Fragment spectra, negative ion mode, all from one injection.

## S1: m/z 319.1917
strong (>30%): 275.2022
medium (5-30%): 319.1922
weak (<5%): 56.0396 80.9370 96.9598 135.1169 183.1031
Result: Composition C19H27O4-; not identified further. (p = 0.99). Collision energy 27.5.
Peak assignments: 319.1922 = precursor | 275.2022 = C18H27O2- (loss of CO2)

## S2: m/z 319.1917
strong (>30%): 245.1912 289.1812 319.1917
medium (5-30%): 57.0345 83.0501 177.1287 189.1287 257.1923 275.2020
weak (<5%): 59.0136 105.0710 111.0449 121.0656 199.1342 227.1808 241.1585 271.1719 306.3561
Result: Composition C19H27O4-; not identified further. (p = 1.00). Collision energy 27.5.
Peak assignments: 319.1917 = precursor | 289.1812 = C18H25O3- (loss of CH2O) | 275.2020 = C18H27O2- (loss of CO2) | 257.1923 = C18H25O- (loss of CH2O3) | 245.1912 = C17H25O- (loss of C2H2O3) | 227.1808 = C17H23- (loss of C2H4O4) | 189.1287 = C13H17O- | 177.1287 = C12H17O- | 121.0656 = C8H9O- | 83.0501 = C5H7O- | 57.0345 = C3H5O-

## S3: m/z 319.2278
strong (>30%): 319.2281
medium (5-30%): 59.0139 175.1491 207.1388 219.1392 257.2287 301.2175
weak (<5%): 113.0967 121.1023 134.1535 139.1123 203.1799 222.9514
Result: Composition C20H31O3-; not identified further. Likely class: Fatty Acyls. (p = 1.00). Collision energy 27.5.
Peak assignments: 319.2281 = precursor | 301.2175 = C20H29O2- (loss of H2O) | 257.2287 = C19H29- (loss of CH2O3) | 219.1392 = C14H19O2- | 207.1388 = C13H19O2- | 203.1799 = C15H23- | 175.1491 = C13H19- | 139.1123 = C9H15O- | 121.1023 = C9H13- | 113.0967 = C7H13O- | 59.0139 = C2H3O2-

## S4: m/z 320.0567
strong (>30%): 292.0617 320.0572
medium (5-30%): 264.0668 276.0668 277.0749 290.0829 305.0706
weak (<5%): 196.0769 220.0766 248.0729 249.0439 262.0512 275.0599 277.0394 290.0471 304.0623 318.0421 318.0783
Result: Composition C18H10NO5-; not identified further. (p = 1.00). Collision energy 27.5.
Peak assignments: 320.0572 = precursor | 292.0617 = C17H10NO4- (loss of CO) | 276.0668 = C17H10NO3- (loss of CO2) | 264.0668 = C16H10NO3- (loss of C2O2) | 248.0729 = C16H10NO2- (loss of C2O3) | 220.0766 = C15H10NO- (loss of C3O4)

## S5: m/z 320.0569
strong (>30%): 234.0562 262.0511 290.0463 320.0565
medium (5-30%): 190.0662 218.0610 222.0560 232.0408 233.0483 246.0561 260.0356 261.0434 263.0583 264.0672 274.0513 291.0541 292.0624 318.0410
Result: Composition C18H10NO5-; not identified further. (p = 0.99). Collision energy 27.5.
Peak assignments: 320.0565 = precursor | 292.0624 = C17H10NO4- (loss of CO) | 291.0541 = C17H9NO4-• | 264.0672 = C16H10NO3- (loss of C2O2) | 234.0562 = C15H8NO2- (loss of C3H2O3) | 222.0560 = C14H8NO2- (loss of C4H2O3) | 218.0610 = C15H8NO- | 190.0662 = C14H8N-

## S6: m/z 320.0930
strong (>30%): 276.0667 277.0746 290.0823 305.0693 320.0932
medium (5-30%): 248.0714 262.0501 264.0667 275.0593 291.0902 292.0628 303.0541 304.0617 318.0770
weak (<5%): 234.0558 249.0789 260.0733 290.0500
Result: Likely formula C19H15NO4 ([M-H]-, ion C19H14NO4-). (p = 0.99). Collision energy 27.5.
Peak assignments: 320.0932 = precursor | 305.0693 = C18H11NO4-• | 304.0617 = C18H10NO4- (loss of CH4) | 292.0628 = C17H10NO4- (loss of C2H4) | 290.0823 = C18H12NO3- (loss of CH2O) | 277.0746 = C17H11NO3-• | 276.0667 = C17H10NO3- (loss of C2H4O) | 275.0593 = C17H9NO3-• | 264.0667 = C16H10NO3- (loss of C3H4O) | 248.0714 = C16H10NO2- (loss of C3H4O2) | 234.0558 = C15H8NO2- (loss of C4H6O2)

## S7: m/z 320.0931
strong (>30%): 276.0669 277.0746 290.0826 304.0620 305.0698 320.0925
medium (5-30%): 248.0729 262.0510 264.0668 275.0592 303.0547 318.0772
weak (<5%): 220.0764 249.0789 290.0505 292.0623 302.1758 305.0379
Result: Likely formula C19H15NO4 ([M-H]-, ion C19H14NO4-). (p = 0.99). Collision energy 27.5.
Peak assignments: 320.0925 = precursor | 305.0698 = C18H11NO4-• | 304.0620 = C18H10NO4- (loss of CH4) | 292.0623 = C17H10NO4- (loss of C2H4) | 290.0826 = C18H12NO3- (loss of CH2O) | 277.0746 = C17H11NO3-• | 276.0669 = C17H10NO3- (loss of C2H4O) | 275.0592 = C17H9NO3-• | 264.0668 = C16H10NO3- (loss of C3H4O) | 248.0729 = C16H10NO2- (loss of C3H4O2) | 220.0764 = C15H10NO-

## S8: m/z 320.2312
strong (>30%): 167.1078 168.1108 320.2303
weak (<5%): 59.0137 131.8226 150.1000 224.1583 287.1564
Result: No confident match or formula. Collision energy 27.5.

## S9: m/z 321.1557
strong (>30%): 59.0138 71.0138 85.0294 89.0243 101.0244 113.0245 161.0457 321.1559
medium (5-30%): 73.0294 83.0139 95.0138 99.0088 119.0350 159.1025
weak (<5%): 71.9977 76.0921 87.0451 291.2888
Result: Likely formula C14H26O8 ([M-H]-, ion C14H25O8-). (p = 0.96). Collision energy 27.5.
Peak assignments: 321.1559 = precursor | 161.0457 = C6H9O5- | 159.1025 = C8H15O3- | 119.0350 = C4H7O4- | 113.0245 = C5H5O3- | 101.0244 = C4H5O3- | 99.0088 = C4H3O3- | 95.0138 = C5H3O2- | 89.0243 = C3H5O3- | 85.0294 = C4H5O2- | 83.0139 = C4H3O2- | 73.0294 = C3H5O2- | 71.0138 = C3H3O2- | 59.0138 = C2H3O2-

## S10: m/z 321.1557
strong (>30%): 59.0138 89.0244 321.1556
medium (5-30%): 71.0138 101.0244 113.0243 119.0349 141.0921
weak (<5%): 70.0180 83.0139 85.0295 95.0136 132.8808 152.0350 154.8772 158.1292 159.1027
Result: Likely formula C14H26O8 ([M-H]-, ion C14H25O8-). (p = 0.99). Collision energy 27.5.
Peak assignments: 321.1556 = precursor | 159.1027 = C8H15O3- | 141.0921 = C8H13O2- | 119.0349 = C4H7O4- | 113.0243 = C5H5O3- | 101.0244 = C4H5O3- | 89.0244 = C3H5O3- | 85.0295 = C4H5O2- | 71.0138 = C3H3O2- | 59.0138 = C2H3O2-

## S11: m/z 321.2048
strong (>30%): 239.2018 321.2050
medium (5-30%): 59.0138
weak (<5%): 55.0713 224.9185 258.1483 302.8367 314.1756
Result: No annotation. Collision energy 27.5.

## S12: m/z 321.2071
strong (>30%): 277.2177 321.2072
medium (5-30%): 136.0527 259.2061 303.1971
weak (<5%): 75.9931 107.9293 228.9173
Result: Composition C19H29O4-; not identified further. (p = 0.99). Collision energy 27.5.
Peak assignments: 321.2072 = precursor | 303.1971 = C19H27O3- (loss of H2O) | 277.2177 = C18H29O2- (loss of CO2) | 259.2061 = C18H27O- (loss of CH2O3) | 136.0527 = C8H8O2-•

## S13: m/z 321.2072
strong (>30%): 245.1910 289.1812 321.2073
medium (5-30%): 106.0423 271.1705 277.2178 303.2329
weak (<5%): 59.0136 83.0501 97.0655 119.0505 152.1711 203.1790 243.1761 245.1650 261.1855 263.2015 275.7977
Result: Composition C19H29O4-; not identified further. (p = 1.00). Collision energy 27.5.
Peak assignments: 321.2073 = precursor | 289.1812 = C18H25O3- (loss of CH4O) | 277.2178 = C18H29O2- (loss of CO2) | 271.1705 = C18H23O2- (loss of CH6O2) | 263.2015 = C17H27O2- (loss of C2H2O2) | 245.1910 = C17H25O- (loss of C2H4O3) | 243.1761 = C17H23O- (loss of C2H6O3) | 106.0423 = C7H6O-•

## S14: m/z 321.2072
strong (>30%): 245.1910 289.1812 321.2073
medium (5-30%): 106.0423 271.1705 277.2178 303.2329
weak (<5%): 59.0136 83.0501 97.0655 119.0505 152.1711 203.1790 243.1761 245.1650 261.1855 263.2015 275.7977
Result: Composition C19H29O4-; not identified further. (p = 1.00). Collision energy 27.5.
Peak assignments: 321.2073 = precursor | 289.1812 = C18H25O3- (loss of CH4O) | 277.2178 = C18H29O2- (loss of CO2) | 271.1705 = C18H23O2- (loss of CH6O2) | 263.2015 = C17H27O2- (loss of C2H2O2) | 245.1910 = C17H25O- (loss of C2H4O3) | 243.1761 = C17H23O- (loss of C2H6O3) | 106.0423 = C7H6O-•

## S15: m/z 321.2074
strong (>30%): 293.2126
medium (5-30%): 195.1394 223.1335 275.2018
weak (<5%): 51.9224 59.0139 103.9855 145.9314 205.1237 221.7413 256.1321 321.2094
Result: Composition C19H29O4-; not identified further. (p = 0.99). Collision energy 27.5.
Peak assignments: 321.2094 = precursor | 293.2126 = C18H29O3- (loss of CO) | 275.2018 = C18H27O2- (loss of CH2O2) | 223.1335 = C13H19O3- (loss of C6H10O) | 195.1394 = C12H19O2-

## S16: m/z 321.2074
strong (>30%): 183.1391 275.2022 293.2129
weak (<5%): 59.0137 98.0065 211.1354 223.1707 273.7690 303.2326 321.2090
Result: Composition C19H29O4-; not identified further. (p = 0.99). Collision energy 27.5.
Peak assignments: 321.2090 = precursor | 293.2129 = C18H29O3- (loss of CO) | 275.2022 = C18H27O2- (loss of CH2O2) | 183.1391 = C11H19O2-

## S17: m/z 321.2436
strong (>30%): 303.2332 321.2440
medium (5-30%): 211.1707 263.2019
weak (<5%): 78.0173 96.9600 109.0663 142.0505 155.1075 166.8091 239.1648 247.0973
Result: Composition C20H33O3-; not identified further. Likely class: Fatty Acyls. (p = 1.00). Collision energy 27.5.
Peak assignments: 321.2440 = precursor | 303.2332 = C20H31O2- (loss of H2O) | 263.2019 = C17H27O2- (loss of C3H6O) | 239.1648 = C14H23O3- (loss of C6H10) | 211.1707 = C13H23O2-

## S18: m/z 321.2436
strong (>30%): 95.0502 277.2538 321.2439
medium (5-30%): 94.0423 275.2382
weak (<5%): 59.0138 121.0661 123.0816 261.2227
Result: Composition C20H33O3-; not identified further. (p = 1.00). Collision energy 27.5.
Peak assignments: 321.2439 = precursor | 277.2538 = C19H33O- (loss of CO2) | 275.2382 = C19H31O- (loss of CH2O2) | 123.0816 = C8H11O- | 95.0502 = C6H7O- | 94.0423 = C6H6O-•

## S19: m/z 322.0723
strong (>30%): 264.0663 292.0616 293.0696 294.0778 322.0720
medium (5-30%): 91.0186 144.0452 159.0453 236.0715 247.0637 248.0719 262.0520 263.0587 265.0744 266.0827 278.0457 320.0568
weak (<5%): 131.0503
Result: Composition C18H12NO5-; not identified further. (p = 1.00). Collision energy 27.5.
Peak assignments: 322.0720 = precursor | 294.0778 = C17H12NO4- (loss of CO) | 293.0696 = C17H11NO4-• | 292.0616 = C17H10NO4- (loss of CH2O) | 266.0827 = C16H12NO3- (loss of C2O2) | 265.0744 = C16H11NO3-• | 264.0663 = C16H10NO3- (loss of C2H2O2) | 263.0587 = C16H9NO3-• | 248.0719 = C16H10NO2- (loss of C2H2O3) | 247.0637 = C16H9NO2-• | 236.0715 = C15H10NO2- (loss of C3H2O3) | 159.0453 = C10H7O2- | 144.0452 = C9H6NO- | 131.0503 = C9H7O-

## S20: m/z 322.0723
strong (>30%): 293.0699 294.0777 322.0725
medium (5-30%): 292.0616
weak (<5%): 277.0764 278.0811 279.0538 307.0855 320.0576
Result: Composition C18H12NO5-; not identified further. (p = 1.00). Collision energy 27.5.
Peak assignments: 322.0725 = precursor | 294.0777 = C17H12NO4- (loss of CO) | 293.0699 = C17H11NO4-• | 292.0616 = C17H10NO4- (loss of CH2O)

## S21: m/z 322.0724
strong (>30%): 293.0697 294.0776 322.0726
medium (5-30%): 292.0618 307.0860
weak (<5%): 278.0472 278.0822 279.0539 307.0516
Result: Composition C18H12NO5-; not identified further. (p = 1.00). Collision energy 27.5.
Peak assignments: 322.0726 = precursor | 294.0776 = C17H12NO4- (loss of CO) | 293.0697 = C17H11NO4-• | 292.0618 = C17H10NO4- (loss of CH2O)

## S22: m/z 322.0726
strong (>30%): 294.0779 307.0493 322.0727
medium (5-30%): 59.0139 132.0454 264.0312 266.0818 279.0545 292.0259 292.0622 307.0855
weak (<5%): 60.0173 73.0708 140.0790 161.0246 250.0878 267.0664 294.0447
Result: Composition C18H12NO5-; not identified further. (p = 0.95). Collision energy 27.5.
Peak assignments: 322.0727 = precursor | 307.0493 = C17H9NO5-• | 294.0779 = C17H12NO4- (loss of CO) | 292.0622 = C17H10NO4- (loss of CH2O) | 279.0545 = C16H9NO4-• | 267.0664 = C16H11O4- (loss of C2HNO) | 266.0818 = C16H12NO3- (loss of C2O2) | 250.0878 = C16H12NO2- (loss of C2O3) | 161.0246 = C9H5O3- | 132.0454 = C8H6NO- | 59.0139 = C2H3O2-

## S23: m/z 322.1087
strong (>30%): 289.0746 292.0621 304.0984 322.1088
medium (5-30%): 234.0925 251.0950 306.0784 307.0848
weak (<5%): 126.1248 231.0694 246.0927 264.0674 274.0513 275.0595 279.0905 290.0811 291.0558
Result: Likely formula C19H17NO4 ([M-H]-, ion C19H16NO4-). Likely class: Quinolines and derivatives. (p = 1.00). Collision energy 27.5.
Peak assignments: 322.1088 = precursor | 307.0848 = C18H13NO4-• | 306.0784 = C18H12NO4- (loss of CH4) | 304.0984 = C19H14NO3- (loss of H2O) | 292.0621 = C17H10NO4- (loss of C2H6) | 289.0746 = C18H11NO3-• | 264.0674 = C16H10NO3- (loss of C3H6O) | 251.0950 = C16H13NO2-• | 234.0925 = C16H12NO- (loss of C3H4O3)
Structure candidates for C19H17NO4 [M-H]-, most likely first: 11-Hydroxynoracronycine, Cn1c2c(O)cccc2c(=O)c2c(O)cc3c(c21)C=CC(C)(C)O3, p=0.43 | Guattescine, COc1ccc2c(c1)C(C)(O)C1=NCCc3cc4c(c-2c31)OCO4, p=0.11 | COc1cccc2c(=O)c3c(O)cc4c(c3[nH]c12)C=CC(C)(C)O4 (in silico), p=0.03 | not listed, p=0.43

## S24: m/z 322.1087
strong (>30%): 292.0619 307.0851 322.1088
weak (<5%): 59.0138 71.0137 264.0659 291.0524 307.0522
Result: Likely formula C19H17NO4 ([M-H]-, ion C19H16NO4-). (p = 1.00). Collision energy 27.5.
Peak assignments: 322.1088 = precursor | 307.0851 = C18H13NO4-• | 292.0619 = C17H10NO4- (loss of C2H6)

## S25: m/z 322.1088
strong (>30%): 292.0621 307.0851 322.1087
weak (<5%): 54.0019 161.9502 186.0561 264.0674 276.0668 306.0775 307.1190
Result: Likely formula C19H17NO4 ([M-H]-, ion C19H16NO4-). (p = 1.00). Collision energy 27.5.
Peak assignments: 322.1087 = precursor | 307.0851 = C18H13NO4-• | 292.0621 = C17H10NO4- (loss of C2H6)

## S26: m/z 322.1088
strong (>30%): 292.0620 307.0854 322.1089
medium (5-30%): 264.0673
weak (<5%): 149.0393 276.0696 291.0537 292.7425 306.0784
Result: Likely formula C19H17NO4 ([M-H]-, ion C19H16NO4-). (p = 1.00). Collision energy 27.5.
Peak assignments: 322.1089 = precursor | 307.0854 = C18H13NO4-• | 306.0784 = C18H12NO4- (loss of CH4) | 292.0620 = C17H10NO4- (loss of C2H6) | 264.0673 = C16H10NO3- (loss of C3H6O)

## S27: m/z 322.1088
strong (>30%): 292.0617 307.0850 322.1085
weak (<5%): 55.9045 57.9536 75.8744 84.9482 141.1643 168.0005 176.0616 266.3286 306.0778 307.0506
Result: Likely formula C19H17NO4 ([M-H]-, ion C19H16NO4-). (p = 0.99). Collision energy 27.5.
Peak assignments: 322.1085 = precursor | 307.0850 = C18H13NO4-• | 292.0617 = C17H10NO4- (loss of C2H6)

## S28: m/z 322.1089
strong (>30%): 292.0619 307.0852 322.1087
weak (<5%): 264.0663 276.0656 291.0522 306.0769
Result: Likely formula C19H17NO4 ([M-H]-, ion C19H16NO4-). (p = 1.00). Collision energy 27.5.
Peak assignments: 322.1087 = precursor | 307.0852 = C18H13NO4-• | 306.0769 = C18H12NO4- (loss of CH4) | 292.0619 = C17H10NO4- (loss of C2H6)

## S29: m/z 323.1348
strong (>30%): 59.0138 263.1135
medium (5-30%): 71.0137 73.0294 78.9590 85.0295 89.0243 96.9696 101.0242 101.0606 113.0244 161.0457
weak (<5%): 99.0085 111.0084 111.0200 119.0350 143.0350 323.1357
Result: Composition C13H23O9-; not identified further. (p = 1.00). Collision energy 27.5.
Peak assignments: 323.1357 = precursor | 263.1135 = C11H19O7- (loss of C2H4O2) | 161.0457 = C6H9O5- | 113.0244 = C5H5O3- | 101.0606 = C5H9O2- | 101.0242 = C4H5O3- | 89.0243 = C3H5O3- | 85.0295 = C4H5O2- | 73.0294 = C3H5O2- | 71.0137 = C3H3O2- | 59.0138 = C2H3O2-

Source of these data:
Source given for the study: Coptis chinensis
Instrument: Q Exactive
Project: Reference metabolome of Coptis chinensis, several tissues, redundant spectra removed
